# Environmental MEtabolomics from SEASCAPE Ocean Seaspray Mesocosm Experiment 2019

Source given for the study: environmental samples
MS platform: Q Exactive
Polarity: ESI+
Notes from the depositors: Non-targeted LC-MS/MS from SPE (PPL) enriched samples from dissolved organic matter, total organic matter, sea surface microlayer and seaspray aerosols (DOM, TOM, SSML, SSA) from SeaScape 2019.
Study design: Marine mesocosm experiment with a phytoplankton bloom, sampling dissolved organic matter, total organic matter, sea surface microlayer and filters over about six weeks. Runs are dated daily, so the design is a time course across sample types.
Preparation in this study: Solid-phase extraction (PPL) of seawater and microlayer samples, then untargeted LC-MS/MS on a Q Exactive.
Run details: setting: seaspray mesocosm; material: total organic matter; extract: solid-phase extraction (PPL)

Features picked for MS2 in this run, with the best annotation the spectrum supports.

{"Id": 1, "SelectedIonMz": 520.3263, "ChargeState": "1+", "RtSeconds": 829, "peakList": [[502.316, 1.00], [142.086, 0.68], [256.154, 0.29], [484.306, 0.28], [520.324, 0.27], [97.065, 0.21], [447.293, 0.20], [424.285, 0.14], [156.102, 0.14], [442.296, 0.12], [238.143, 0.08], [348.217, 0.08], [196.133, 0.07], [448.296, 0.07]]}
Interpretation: The ion is C29H46NO7+.
Assigned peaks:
97.065: C6H9O+
142.086: C7H12NO2+
156.102: C8H14NO2+
196.133: C11H18NO2+
238.143: C13H20NO3+
256.154: C13H22NO4+
348.217: C20H30NO4+
424.285: C27H38NO3+ (C2H8O4 lost)
442.296: C27H40NO4+ (C2H6O3 lost)
484.306: C29H42NO5+ (2 H2O lost)
502.316: C29H44NO6+ (H2O lost)
520.324: precursor

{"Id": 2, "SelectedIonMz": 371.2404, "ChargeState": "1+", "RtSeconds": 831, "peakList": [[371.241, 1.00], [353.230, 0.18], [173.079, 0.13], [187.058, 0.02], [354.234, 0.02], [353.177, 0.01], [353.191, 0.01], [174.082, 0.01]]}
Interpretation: Ion C18H36NaO6+, likely [M+Na]+ of C18H36O6; structure open.
Assigned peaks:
173.079: C6H14NaO4+
187.058: C6H12NaO5+
353.230: C18H34NaO5+ (H2O lost)
371.241: precursor

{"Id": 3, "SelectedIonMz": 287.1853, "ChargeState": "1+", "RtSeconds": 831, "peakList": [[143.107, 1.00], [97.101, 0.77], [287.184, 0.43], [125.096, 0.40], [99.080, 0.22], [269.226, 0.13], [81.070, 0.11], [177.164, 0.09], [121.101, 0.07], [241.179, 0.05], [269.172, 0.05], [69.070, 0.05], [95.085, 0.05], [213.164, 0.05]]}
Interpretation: The ion is C15H27O5+.
Assigned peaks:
69.070: C5H9+
81.070: C6H9+
95.085: C7H11+
97.101: C7H13+
99.080: C6H11O+
121.101: C9H13+
125.096: C8H13O+
143.107: C8H15O2+
177.164: C13H21+
241.179: C14H25O3+ (CH2O2 lost)
287.184: precursor

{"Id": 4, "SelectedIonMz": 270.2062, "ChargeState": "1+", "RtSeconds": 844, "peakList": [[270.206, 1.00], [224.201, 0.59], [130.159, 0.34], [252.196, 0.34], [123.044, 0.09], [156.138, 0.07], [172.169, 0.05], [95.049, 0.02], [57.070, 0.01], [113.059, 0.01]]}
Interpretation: Ion C15H28NO3+, likely [M+H]+ of C15H27NO3; structure open.
Assigned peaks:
123.044: C7H7O2+
130.159: C8H20N+
156.138: C9H18NO+
172.169: C10H22NO+ (C5H6O2 lost)
224.201: C14H26NO+ (CH2O2 lost)
252.196: C15H26NO2+ (H2O lost)
270.206: precursor

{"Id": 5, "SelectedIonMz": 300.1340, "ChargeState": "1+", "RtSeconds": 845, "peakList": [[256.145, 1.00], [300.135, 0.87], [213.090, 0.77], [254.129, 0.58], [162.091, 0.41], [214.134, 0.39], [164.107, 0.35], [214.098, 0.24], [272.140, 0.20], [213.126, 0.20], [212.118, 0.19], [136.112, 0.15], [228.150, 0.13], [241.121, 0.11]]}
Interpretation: Ion C16H18N3O3+, likely [M+H]+ of C16H17N3O3; structure open.
Assigned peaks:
136.112: C9H14N+
162.091: C10H12NO+
164.107: C10H14NO+
212.118: C13H14N3+ (C3H4O3 lost)
213.090: C12H11N3O+•
213.126: C13H15N3+•
214.098: C12H12N3O+ (C4H6O2 lost)
214.134: C13H16N3+ (C3H2O3 lost)
228.150: C14H18N3+ (C2O3 lost)
254.129: C15H16N3O+ (CH2O2 lost)
256.145: C15H18N3O+ (CO2 lost)
272.140: C15H18N3O2+ (CO lost)
300.135: precursor

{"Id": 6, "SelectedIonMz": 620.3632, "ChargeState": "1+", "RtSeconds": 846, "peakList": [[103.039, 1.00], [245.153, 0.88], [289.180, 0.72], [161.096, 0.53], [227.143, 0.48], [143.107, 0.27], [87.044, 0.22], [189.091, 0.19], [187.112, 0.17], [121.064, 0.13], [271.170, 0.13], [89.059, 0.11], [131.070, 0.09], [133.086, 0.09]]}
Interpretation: Ion C30H54NO12+, likely [M+NH4]+ of C30H50O12; structure open. Class: Benzene and substituted derivatives.
Assigned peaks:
87.044: C4H7O2+
89.059: C4H9O2+
103.039: C4H7O3+
121.064: C8H9O+
131.070: C6H11O3+
133.086: C6H13O3+
143.107: C8H15O2+
161.096: C11H13O+
187.112: C13H15O+
189.091: C12H13O2+
227.143: C16H19O+
245.153: C16H21O2+
271.170: C18H23O2+
289.180: C18H25O3+

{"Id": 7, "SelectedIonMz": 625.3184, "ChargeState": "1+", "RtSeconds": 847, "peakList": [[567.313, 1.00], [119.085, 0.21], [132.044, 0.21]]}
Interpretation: Ion C30H50NaO12+, likely [M+Na]+ of C30H50O12; structure open. Class: Benzene and substituted derivatives. Another ion of the same compound would help confirm this.
Assigned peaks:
119.085: C9H11+
567.313: C28H48NaO10+ (C2H2O2 lost)

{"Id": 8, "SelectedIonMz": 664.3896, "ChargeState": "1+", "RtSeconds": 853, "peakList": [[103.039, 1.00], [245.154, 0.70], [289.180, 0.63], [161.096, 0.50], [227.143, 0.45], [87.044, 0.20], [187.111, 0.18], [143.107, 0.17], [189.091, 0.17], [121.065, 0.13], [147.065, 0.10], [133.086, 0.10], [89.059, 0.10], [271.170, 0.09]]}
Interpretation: Ion C32H58NO13+, likely [M+NH4]+ of C32H54O13; structure open.
Assigned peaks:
87.044: C4H7O2+
89.059: C4H9O2+
103.039: C4H7O3+
121.065: C8H9O+
133.086: C6H13O3+
143.107: C8H15O2+
147.065: C6H11O4+
161.096: C11H13O+
187.111: C13H15O+
189.091: C12H13O2+
227.143: C16H19O+
245.154: C16H21O2+
289.180: C18H25O3+

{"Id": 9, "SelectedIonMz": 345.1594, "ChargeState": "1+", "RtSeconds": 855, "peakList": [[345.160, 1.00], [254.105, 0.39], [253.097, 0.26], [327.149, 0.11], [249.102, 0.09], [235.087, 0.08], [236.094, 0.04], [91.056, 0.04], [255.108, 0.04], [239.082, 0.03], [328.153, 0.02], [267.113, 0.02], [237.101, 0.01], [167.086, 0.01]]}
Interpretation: Ion C22H21N2O2+, likely [M+H]+ of C22H20N2O2; structure open.
Assigned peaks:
235.087: C15H11N2O+
236.094: C15H12N2O+•
239.082: C14H11N2O2+
249.102: C16H13N2O+ (C6H8O lost)
253.097: C15H13N2O2+ (C7H8 lost)
254.105: C15H14N2O2+•
267.113: C16H15N2O2+ (C6H6 lost)
327.149: C22H19N2O+ (H2O lost)
345.160: precursor

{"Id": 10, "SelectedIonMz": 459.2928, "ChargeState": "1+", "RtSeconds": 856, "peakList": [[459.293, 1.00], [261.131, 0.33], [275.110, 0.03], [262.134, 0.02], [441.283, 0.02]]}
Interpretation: Ion C22H44NaO8+, likely [M+Na]+ of C22H44O8; structure open.
Assigned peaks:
261.131: C10H22NaO6+
275.110: C10H20NaO7+
441.283: C22H42NaO7+ (H2O lost)
459.293: precursor

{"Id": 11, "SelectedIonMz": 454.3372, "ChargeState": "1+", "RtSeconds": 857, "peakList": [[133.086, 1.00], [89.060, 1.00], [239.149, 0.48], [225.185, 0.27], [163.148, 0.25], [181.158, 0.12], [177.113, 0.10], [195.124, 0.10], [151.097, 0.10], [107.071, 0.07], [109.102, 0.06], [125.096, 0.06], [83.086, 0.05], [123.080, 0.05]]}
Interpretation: Ion C22H48NO8+, likely [M+NH4]+ of C22H44O8; structure open.
Assigned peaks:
83.086: C6H11+
89.060: C4H9O2+
107.071: C4H11O3+
109.102: C8H13+
123.080: C8H11O+
125.096: C8H13O+
133.086: C6H13O3+
151.097: C6H15O4+
163.148: C12H19+
177.113: C8H17O4+
181.158: C12H21O+
225.185: C14H25O2+
239.149: C10H23O6+

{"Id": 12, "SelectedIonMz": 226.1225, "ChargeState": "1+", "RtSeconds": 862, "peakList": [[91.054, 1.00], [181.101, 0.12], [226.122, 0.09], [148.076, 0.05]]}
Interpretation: The ion is C15H16NO+.
Assigned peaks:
91.054: C7H7+
148.076: C9H10NO+ (C6H6 lost)
181.101: C14H13+ (CH3NO lost)
226.122: precursor

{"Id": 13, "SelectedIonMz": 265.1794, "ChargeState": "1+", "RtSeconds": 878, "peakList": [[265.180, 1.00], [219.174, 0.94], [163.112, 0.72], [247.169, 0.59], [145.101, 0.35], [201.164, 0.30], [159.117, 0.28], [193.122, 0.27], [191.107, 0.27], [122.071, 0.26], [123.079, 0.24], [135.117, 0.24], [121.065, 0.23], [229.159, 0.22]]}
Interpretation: The ion is C16H25O3+.
Assigned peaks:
121.065: C8H9O+
123.079: C8H11O+
135.117: C10H15+
145.101: C11H13+
159.117: C12H15+
163.112: C11H15O+
191.107: C12H15O2+ (C4H10O lost)
193.122: C12H17O2+ (C4H8O lost)
201.164: C15H21+ (CH2O2 + H2O lost)
219.174: C15H23O+ (CH2O2 lost)
229.159: C16H21O+ (2 H2O lost)
247.169: C16H23O2+ (H2O lost)
265.180: precursor

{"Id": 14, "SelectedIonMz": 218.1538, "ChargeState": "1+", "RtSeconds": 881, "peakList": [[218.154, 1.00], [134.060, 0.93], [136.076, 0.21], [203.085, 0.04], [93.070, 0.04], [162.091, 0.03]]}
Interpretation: The ion is C14H20NO+.
Assigned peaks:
134.060: C8H8NO+ (C6H12 lost)
136.076: C8H10NO+ (C6H10 lost)
218.154: precursor

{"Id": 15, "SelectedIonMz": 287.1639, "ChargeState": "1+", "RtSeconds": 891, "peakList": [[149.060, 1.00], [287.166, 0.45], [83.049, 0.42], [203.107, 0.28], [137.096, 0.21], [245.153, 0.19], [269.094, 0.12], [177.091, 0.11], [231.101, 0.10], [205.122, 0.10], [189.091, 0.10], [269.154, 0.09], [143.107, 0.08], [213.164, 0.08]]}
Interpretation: The ion is C18H23O3+.
Assigned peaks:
83.049: C5H7O+
137.096: C9H13O+
143.107: C8H15O2+
149.060: C9H9O2+
177.091: C11H13O2+
189.091: C12H13O2+ (C6H10O lost)
203.107: C13H15O2+ (C5H8O lost)
205.122: C13H17O2+ (C5H6O lost)
213.164: C16H21+ (C2H2O3 lost)
231.101: C14H15O3+ (C4H8 lost)
245.153: C16H21O2+ (C2H2O lost)
269.154: C18H21O2+ (H2O lost)
287.166: precursor

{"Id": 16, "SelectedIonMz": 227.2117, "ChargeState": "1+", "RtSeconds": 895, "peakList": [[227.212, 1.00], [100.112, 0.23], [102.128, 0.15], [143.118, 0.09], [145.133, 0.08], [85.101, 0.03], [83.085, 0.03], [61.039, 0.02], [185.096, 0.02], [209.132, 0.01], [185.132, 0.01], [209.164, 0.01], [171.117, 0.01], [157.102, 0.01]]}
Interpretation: Ion C13H27N2O+, likely [M+H]+ of C13H26N2O; structure open.
Assigned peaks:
83.085: C6H11+
85.101: C6H13+
100.112: C6H14N+
102.128: C6H16N+
143.118: C7H15N2O+ (C6H12 lost)
145.133: C7H17N2O+ (C6H10 lost)
227.212: precursor
Ranked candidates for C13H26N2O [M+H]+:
1-cyclohexyl-3-(3-methylpentan-2-yl)urea, CCC(C)C(C)NC(=O)NC1CCCCC1, p=0.09
1-cyclohexyl-3-(3,3-dimethylbutan-2-yl)urea, CC(NC(=O)NC1CCCCC1)C(C)(C)C, p=0.06
not listed, p=0.85

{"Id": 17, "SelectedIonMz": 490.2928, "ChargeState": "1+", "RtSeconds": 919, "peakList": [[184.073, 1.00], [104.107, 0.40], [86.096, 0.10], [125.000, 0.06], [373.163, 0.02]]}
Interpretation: Level 3: LPC 16:3 | C24H44NO7P | [M+H]+.
Assigned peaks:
86.096: C5H12N+
104.107: C5H14NO+
125.000: C2H6O4P+
184.073: C5H15NO4P+

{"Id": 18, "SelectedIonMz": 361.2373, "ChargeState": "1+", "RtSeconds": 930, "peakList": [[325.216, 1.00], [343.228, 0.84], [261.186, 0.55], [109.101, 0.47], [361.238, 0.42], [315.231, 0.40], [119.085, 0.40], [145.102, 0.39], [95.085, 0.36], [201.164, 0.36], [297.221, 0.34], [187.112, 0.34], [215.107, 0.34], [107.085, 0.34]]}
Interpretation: The ion is C22H33O4+.
Assigned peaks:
95.085: C7H11+
107.085: C8H11+
109.101: C8H13+
119.085: C9H11+
145.102: C11H13+
187.112: C13H15O+
201.164: C15H21+
215.107: C14H15O2+
297.221: C21H29O+ (CH2O2 + H2O lost)
315.231: C21H31O2+ (CH2O2 lost)
325.216: C22H29O2+ (2 H2O lost)
361.238: precursor

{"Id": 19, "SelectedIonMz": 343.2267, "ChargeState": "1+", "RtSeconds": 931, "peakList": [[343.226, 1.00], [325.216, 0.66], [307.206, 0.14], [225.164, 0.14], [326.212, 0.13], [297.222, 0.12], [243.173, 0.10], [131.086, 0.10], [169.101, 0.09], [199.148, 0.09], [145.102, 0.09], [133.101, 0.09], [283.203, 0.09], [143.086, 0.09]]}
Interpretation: The ion is C22H31O3+.
Assigned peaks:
131.086: C10H11+
133.101: C10H13+
143.086: C11H11+
145.102: C11H13+
169.101: C13H13+
199.148: C15H19+
225.164: C17H21+
307.206: C22H27O+ (2 H2O lost)
325.216: C22H29O2+ (H2O lost)
343.226: precursor

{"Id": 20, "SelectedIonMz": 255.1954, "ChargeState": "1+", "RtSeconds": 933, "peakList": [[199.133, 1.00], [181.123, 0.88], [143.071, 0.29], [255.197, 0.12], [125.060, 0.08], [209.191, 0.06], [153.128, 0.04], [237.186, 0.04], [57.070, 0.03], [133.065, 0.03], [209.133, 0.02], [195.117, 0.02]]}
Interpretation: The ion is C15H27O3+.
Assigned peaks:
125.060: C7H9O2+
143.071: C7H11O3+
153.128: C10H17O+
181.123: C11H17O2+ (C4H10O lost)
199.133: C11H19O3+ (C4H8 lost)
209.191: C14H25O+ (CH2O2 lost)
237.186: C15H25O2+ (H2O lost)
255.197: precursor

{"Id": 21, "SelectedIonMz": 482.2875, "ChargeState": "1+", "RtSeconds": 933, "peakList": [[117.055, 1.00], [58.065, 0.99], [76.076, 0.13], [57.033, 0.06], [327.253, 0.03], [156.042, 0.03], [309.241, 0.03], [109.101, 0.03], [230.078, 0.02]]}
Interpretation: Ion C22H45NO8P+, likely [M+H]+ of C22H44NO8P; structure open. Class: Glycerophospholipids.
Assigned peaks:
57.033: C3H5O+
58.065: C3H8N+
76.076: C3H10NO+
117.055: C5H9O3+

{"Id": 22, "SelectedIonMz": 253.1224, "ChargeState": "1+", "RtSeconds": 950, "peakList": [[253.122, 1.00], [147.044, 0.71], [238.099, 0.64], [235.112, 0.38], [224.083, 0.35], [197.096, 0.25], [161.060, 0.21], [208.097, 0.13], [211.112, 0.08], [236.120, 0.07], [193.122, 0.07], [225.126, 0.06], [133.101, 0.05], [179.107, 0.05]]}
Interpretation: The ion is C17H17O2+.
Assigned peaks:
133.101: C10H13+
147.044: C9H7O2+
161.060: C10H9O2+ (C7H8 lost)
197.096: C14H13O+ (C3H4O lost)
211.112: C15H15O+ (C2H2O lost)
224.083: C15H12O2+•
225.126: C16H17O+ (CO lost)
235.112: C17H15O+ (H2O lost)
236.120: C17H16O+•
238.099: C16H14O2+•
253.122: precursor

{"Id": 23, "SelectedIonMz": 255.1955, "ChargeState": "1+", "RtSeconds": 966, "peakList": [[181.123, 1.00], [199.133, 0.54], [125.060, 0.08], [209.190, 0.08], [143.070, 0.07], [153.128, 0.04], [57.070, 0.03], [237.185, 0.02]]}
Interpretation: The ion is C15H27O3+.
Assigned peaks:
125.060: C7H9O2+
143.070: C7H11O3+
181.123: C11H17O2+ (C4H10O lost)
199.133: C11H19O3+ (C4H8 lost)
209.190: C14H25O+ (CH2O2 lost)

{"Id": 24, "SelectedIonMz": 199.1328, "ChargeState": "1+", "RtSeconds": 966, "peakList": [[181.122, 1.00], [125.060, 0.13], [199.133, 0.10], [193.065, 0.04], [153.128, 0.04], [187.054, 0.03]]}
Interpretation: The ion is C11H19O3+.
Assigned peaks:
125.060: C7H9O2+ (C4H10O lost)
181.122: C11H17O2+ (H2O lost)
199.133: precursor

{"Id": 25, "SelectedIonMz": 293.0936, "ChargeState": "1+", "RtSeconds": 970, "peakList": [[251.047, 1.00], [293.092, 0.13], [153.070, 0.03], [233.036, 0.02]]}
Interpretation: Ion C15H18O4P+, likely [M+H]+ of C15H17O4P; structure open. Class: Organic phosphoric acids and derivatives.
Assigned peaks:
251.047: C12H12O4P+ (C3H6 lost)
293.092: precursor
Ranked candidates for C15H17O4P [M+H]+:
Isopropyl diphenyl phosphate, CC(C)OP(=O)(Oc1ccccc1)Oc1ccccc1, p=0.17
not listed, p=0.83

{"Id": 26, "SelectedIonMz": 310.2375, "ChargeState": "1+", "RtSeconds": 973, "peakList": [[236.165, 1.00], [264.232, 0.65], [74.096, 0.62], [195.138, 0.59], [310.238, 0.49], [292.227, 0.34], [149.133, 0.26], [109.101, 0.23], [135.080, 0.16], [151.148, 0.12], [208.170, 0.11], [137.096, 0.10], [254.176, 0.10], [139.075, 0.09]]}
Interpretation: Ion C18H32NO3+, likely [M+H]+ of C18H31NO3; structure open.
Assigned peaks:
74.096: C4H12N+
109.101: C8H13+
135.080: C9H11O+
137.096: C9H13O+
139.075: C8H11O2+
149.133: C11H17+
151.148: C11H19+
195.138: C12H19O2+
208.170: C13H22NO+
236.165: C14H22NO2+ (C4H10O lost)
264.232: C17H30NO+ (CH2O2 lost)
292.227: C18H30NO2+ (H2O lost)
310.238: precursor

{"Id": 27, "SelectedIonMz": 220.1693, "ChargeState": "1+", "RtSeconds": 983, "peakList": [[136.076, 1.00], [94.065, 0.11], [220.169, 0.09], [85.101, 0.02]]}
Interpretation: Ion C14H22NO+, likely [M+H]+ of C14H21NO; structure open.
Assigned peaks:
94.065: C6H8N+
136.076: C8H10NO+ (C6H12 lost)
220.169: precursor

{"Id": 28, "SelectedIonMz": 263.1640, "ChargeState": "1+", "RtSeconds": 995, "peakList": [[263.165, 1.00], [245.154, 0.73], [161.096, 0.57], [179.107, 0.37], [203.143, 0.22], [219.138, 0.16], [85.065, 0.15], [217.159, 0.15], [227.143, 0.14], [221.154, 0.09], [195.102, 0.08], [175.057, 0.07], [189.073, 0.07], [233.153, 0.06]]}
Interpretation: The ion is C16H23O3+.
Assigned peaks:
85.065: C5H9O+
161.096: C11H13O+
179.107: C11H15O2+ (C5H8O lost)
195.102: C11H15O3+ (C5H8 lost)
203.143: C14H19O+ (C2H4O2 lost)
217.159: C15H21O+ (CH2O2 lost)
219.138: C14H19O2+ (C2H4O lost)
221.154: C14H21O2+ (C2H2O lost)
227.143: C16H19O+ (2 H2O lost)
233.153: C15H21O2+ (CH2O lost)
245.154: C16H21O2+ (H2O lost)
263.165: precursor

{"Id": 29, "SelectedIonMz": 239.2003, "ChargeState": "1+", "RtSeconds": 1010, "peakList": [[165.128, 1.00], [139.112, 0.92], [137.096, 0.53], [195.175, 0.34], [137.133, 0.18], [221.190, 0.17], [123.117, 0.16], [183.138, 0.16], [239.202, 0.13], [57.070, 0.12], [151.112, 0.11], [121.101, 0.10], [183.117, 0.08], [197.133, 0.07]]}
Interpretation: The ion is C15H27O2+.
Assigned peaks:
57.070: C4H9+
121.101: C9H13+
123.117: C9H15+
137.096: C9H13O+
137.133: C10H17+
139.112: C9H15O+
151.112: C10H15O+ (C5H12O lost)
165.128: C11H17O+ (C4H10O lost)
183.138: C11H19O2+ (C4H8 lost)
195.175: C13H23O+ (C2H4O lost)
221.190: C15H25O+ (H2O lost)
239.202: precursor

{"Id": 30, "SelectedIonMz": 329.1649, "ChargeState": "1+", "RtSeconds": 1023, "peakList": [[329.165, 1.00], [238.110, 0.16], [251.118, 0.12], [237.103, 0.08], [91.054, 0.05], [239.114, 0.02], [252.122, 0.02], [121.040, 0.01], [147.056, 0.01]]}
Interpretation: Ion C22H21N2O+, likely [M+H]+ of C22H20N2O; structure open.
Assigned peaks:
91.054: C7H7+
237.103: C15H13N2O+ (C7H8 lost)
238.110: C15H14N2O+•
251.118: C16H15N2O+ (C6H6 lost)
329.165: precursor

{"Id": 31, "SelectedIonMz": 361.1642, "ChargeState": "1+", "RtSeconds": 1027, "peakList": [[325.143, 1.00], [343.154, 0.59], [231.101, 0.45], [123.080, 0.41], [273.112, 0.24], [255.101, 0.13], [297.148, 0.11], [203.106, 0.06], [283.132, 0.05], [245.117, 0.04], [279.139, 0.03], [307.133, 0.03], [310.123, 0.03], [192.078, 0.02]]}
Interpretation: Ion C20H25O6+, likely [M+H]+ of C20H24O6; structure open.
Assigned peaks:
123.080: C8H11O+
203.106: C13H15O2+
231.101: C14H15O3+
245.117: C15H17O3+
255.101: C16H15O3+
273.112: C16H17O4+ (C4H8O2 lost)
297.148: C19H21O3+ (CH2O2 + H2O lost)
325.143: C20H21O4+ (2 H2O lost)
343.154: C20H23O5+ (H2O lost)

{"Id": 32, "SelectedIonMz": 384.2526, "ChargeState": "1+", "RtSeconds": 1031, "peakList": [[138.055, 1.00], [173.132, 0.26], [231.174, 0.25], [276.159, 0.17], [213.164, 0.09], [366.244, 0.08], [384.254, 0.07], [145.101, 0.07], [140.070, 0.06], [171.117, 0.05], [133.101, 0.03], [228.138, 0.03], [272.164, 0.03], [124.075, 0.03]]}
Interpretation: The ion is C24H34NO3+.
Assigned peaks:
138.055: C7H8NO2+
140.070: C7H10NO2+
145.101: C11H13+
171.117: C13H15+
173.132: C13H17+
213.164: C16H21+
231.174: C16H23O+
276.159: C16H22NO3+
366.244: C24H32NO2+ (H2O lost)
384.254: precursor

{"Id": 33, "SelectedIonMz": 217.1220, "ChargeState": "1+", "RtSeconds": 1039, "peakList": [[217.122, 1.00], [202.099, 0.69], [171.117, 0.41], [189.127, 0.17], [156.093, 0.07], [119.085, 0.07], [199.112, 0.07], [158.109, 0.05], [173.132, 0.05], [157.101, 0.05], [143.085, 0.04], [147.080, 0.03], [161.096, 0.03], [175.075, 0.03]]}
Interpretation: The ion is C14H17O2+.
Assigned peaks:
119.085: C9H11+ (C5H6O2 lost)
143.085: C11H11+ (C3H6O2 lost)
147.080: C10H11O+ (C4H6O lost)
156.093: C12H12+•
157.101: C12H13+ (C2H4O2 lost)
161.096: C11H13O+ (C3H4O lost)
171.117: C13H15+ (CH2O2 lost)
173.132: C13H17+ (CO2 lost)
175.075: C11H11O2+ (C3H6 lost)
189.127: C13H17O+ (CO lost)
199.112: C14H15O+ (H2O lost)
202.099: C13H14O2+•
217.122: precursor
